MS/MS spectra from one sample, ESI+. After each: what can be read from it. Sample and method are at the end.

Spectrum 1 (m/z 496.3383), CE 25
86.0968/6(C5H12N+) 104.1072/74(C5H14NO+) 124.9998/2 184.0729/100(C5H15NO4P+) 226.7383/1 258.1086/2 313.2729/3 393.2911/2 419.2559/1 452.3654/3 478.3279/14(C24H49NO6P+) 496.3387/45(C24H51NO7P+ precursor)
Interpretation: Lipid: LPC 16:0 (C24H50NO7P, [M+H]+). Eluted at 3.1 min.

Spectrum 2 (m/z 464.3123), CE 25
81.0703/7(C6H9+) 95.0860/7(C7H11+) 97.1014/6(C7H13+) 111.1170/8(C8H15+) 150.0575/9 155.0101/100(C3H8O5P+) 180.0421/5(C5H11NO4P+) 184.0727/6(C5H15NO4P+) 189.1155/3 195.8508/4 267.2682/13(C18H35O+) 292.2993/12(C20H38N+) 301.2132/8 301.2455/5 310.3097/59(C20H40NO+) 341.3046/8(C21H41O3+) 421.2712/36(C21H42O6P+) 446.3024/6(C23H45NO5P+) 464.3117/45(C23H47NO6P+ precursor)
Interpretation: Ion formula C23H47NO6P+; adduct and structure open. Likely class: Glycerophospholipids. Eluted at 3.0 min.

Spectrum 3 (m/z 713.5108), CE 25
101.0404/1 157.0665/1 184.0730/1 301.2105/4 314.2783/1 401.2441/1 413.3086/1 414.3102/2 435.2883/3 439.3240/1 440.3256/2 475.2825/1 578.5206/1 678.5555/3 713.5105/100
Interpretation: No confident match or formula. Eluted at 3.1 min.

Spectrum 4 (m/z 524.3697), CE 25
86.0968/6(C5H12N+) 104.1071/75(C5H14NO+) 124.9989/2 184.0729/100(C5H15NO4P+) 258.1087/2 341.3039/3 447.2885/1 506.3592/15(C26H53NO6P+) 524.3698/45(C26H55NO7P+ precursor)
Interpretation: Lipid: LPC 18:0 (C26H54NO7P, [M+H]+). Eluted at 3.1 min.

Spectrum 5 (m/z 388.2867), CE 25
76.9883/1 81.0701/1(C6H9+) 89.0598/3 95.0856/2(C7H11+) 102.0551/1(C4H8NO2+) 104.0530/43(C4H10NS+) 133.0315/22(C5H9O2S+) 133.0858/2 150.0581/100(C5H12NO2S+) 294.2801/1(C19H36NO+) 301.2217/3 340.2838/17(C20H38NO3+) 388.2824/2
Interpretation: C21H41NO3S, seen as [M+H]+. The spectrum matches Met-C16:0, CCCCCCCCCCCCCCCC(=O)NC(CCSC)C(=O)O (MSI level 2). Chain, branch and double-bond positions are not determined. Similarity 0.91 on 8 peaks. Eluted at 3.0 min.

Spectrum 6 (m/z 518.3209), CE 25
86.0968/10(C5H12N+) 104.1072/80(C5H14NO+) 146.9815/10(C2H5NaO4P+) 184.0732/4 313.2729/7(C19H37O3+) 415.2210/1 431.2694/1 459.2471/100(C21H41NaO7P+) 461.2608/1 518.3209/32(C24H50NNaO7P+ precursor)
Interpretation: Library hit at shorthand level: LPC 16:0 | C24H50NO7P | [M+Na]+. Compound class: lysophosphatidylcholine. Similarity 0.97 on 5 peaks. Eluted at 3.0 min.

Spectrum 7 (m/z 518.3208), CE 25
86.0968/9(C5H12N+) 104.1071/76(C5H14NO+) 146.9814/11(C2H5NaO4P+) 184.0728/4 313.2725/7 415.2220/1 459.2469/100(C21H41NaO7P+) 518.3209/28(C24H50NNaO7P+ precursor)
Interpretation: Lipid LPC 16:0 (C24H50NO7P, [M+Na]+), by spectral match. The spectrum gives chain length, not branching or attachment site. Belongs to lysophosphatidylcholine. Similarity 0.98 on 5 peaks. Eluted at 3.1 min.

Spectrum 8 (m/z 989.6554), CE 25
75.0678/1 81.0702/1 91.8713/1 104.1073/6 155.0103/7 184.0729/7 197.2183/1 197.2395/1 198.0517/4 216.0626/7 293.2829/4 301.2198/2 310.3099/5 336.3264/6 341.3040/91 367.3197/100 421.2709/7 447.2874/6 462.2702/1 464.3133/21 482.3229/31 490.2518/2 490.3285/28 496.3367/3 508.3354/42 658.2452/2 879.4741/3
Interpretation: No confident match or formula. Eluted at 3.1 min.

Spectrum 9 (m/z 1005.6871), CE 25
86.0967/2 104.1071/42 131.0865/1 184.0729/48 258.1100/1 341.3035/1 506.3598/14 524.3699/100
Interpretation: Unknown. Eluted at 3.1 min.

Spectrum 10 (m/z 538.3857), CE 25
86.0967/4(C5H12N+) 104.1071/49(C5H14NO+) 124.9997/1 184.0728/100(C5H15NO4P+) 258.1092/1 271.9816/1 355.3187/2 520.3751/11(C27H55NO6P+) 538.3872/33(C27H57NO7P+ precursor)
Interpretation: lysophosphatidylcholine; LPC 19:0; C27H56NO7P; [M+H]+. Eluted at 3.0 min.

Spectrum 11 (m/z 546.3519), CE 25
86.0969/9 104.1072/75(C5H14NO+) 146.9815/10(C2H5NaO4P+) 184.0729/4 341.3042/6(C21H41O3+) 443.2486/1 487.2785/100(C23H45NaO7P+) 546.3519/28(C26H54NNaO7P+ precursor)
Interpretation: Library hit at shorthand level: LPC 18:0 | C26H54NO7P | [M+Na]+. Branching and the place of the chain on the backbone are not determined. Compound class: lysophosphatidylcholine. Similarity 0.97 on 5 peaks. Eluted at 3.0 min.

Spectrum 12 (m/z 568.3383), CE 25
86.0967/4 104.1071/8(C5H14NO+) 124.9996/2 184.0729/100(C5H15NO4P+) 550.3275/2 568.3383/5(C30H51NO7P+ precursor)
Interpretation: [M+H]+ of LPC 22:6, C30H50NO7P (rule-based lipid annotation). Double-bond position and branching are not determined. Eluted at 3.1 min.

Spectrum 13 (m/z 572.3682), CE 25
86.0968/12(C5H12N+) 104.1072/79(C5H14NO+) 112.1122/2 146.9815/12(C2H5NaO4P+) 184.0733/21 185.0769/1 186.0776/1 301.2295/3 313.2759/1 367.3196/6 387.2878/1 389.2949/1 469.2686/1 513.2940/100(C25H47NaO7P+) 572.3670/34(C28H56NNaO7P+ precursor)
Interpretation: Likely formula C28H56NO7P ([M+Na]+, ion C28H56NNaO7P+). Likely class: Glycerophospholipids. Eluted at 3.0 min.

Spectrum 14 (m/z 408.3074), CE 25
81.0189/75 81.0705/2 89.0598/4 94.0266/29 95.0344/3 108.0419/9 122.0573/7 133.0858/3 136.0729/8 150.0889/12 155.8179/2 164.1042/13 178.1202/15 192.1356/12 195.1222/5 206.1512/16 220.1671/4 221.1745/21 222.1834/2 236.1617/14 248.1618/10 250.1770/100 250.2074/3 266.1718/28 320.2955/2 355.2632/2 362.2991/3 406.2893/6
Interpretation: Not annotated. Eluted at 3.1 min.

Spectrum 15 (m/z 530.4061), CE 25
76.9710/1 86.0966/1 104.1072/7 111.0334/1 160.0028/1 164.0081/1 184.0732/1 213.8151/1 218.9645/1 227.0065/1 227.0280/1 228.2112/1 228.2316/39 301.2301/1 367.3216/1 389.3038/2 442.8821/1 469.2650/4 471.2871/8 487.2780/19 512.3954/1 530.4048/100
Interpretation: Unknown. Eluted at 3.0 min.

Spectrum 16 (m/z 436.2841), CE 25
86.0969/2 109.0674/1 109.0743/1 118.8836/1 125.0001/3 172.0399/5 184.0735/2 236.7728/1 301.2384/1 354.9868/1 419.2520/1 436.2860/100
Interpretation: No confident match or formula. Eluted at 3.1 min.

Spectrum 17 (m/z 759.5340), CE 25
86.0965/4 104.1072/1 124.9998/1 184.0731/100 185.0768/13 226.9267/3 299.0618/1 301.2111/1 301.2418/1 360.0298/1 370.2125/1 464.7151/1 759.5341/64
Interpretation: Not annotated. Eluted at 3.0 min.

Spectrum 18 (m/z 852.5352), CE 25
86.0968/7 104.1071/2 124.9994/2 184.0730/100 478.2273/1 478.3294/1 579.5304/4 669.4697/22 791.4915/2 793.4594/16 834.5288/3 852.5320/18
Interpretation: No confident match or formula. Eluted at 3.1 min.

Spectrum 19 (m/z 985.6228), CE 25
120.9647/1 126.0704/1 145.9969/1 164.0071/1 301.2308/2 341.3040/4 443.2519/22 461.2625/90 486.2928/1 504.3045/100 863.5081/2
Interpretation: Ion formula C46H96N2NaO14P2+; adduct and structure open. Likely class: Glycerophospholipids. Eluted at 3.0 min.

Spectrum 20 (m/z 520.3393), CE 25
86.0968/3 104.1072/10(C5H14NO+) 124.9996/1 184.0729/100(C5H15NO4P+) 461.2538/2 502.3273/3 520.3387/8(C26H51NO7P+ precursor)
Interpretation: Fragments are those of a lysophosphatidylcholine. Mass fits LPC 18:2, C26H50NO7P, as [M+H]+. Eluted at 3.1 min.

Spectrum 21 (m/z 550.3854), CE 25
86.0968/6(C5H12N+) 104.1072/70(C5H14NO+) 124.9997/2 184.0730/100(C5H15NO4P+) 258.1090/2 367.3183/2 532.3746/15 550.3863/42(C28H57NO7P+ precursor)
Interpretation: lysophosphatidylcholine; LPC 20:1; C28H56NO7P; [M+H]+. Eluted at 3.0 min.

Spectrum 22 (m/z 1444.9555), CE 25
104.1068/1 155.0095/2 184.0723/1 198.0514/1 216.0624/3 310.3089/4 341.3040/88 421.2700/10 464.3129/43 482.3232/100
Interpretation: Unassigned. Eluted at 3.1 min.

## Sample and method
Organism: Mus musculus
Acquired on: Thermo Q Exactive Plus Orbitrap
Genotype: wild type
Material: liver
Treatment: 24 h fasting, no NAC
Method: positive mode, reversed phase C18
Sample: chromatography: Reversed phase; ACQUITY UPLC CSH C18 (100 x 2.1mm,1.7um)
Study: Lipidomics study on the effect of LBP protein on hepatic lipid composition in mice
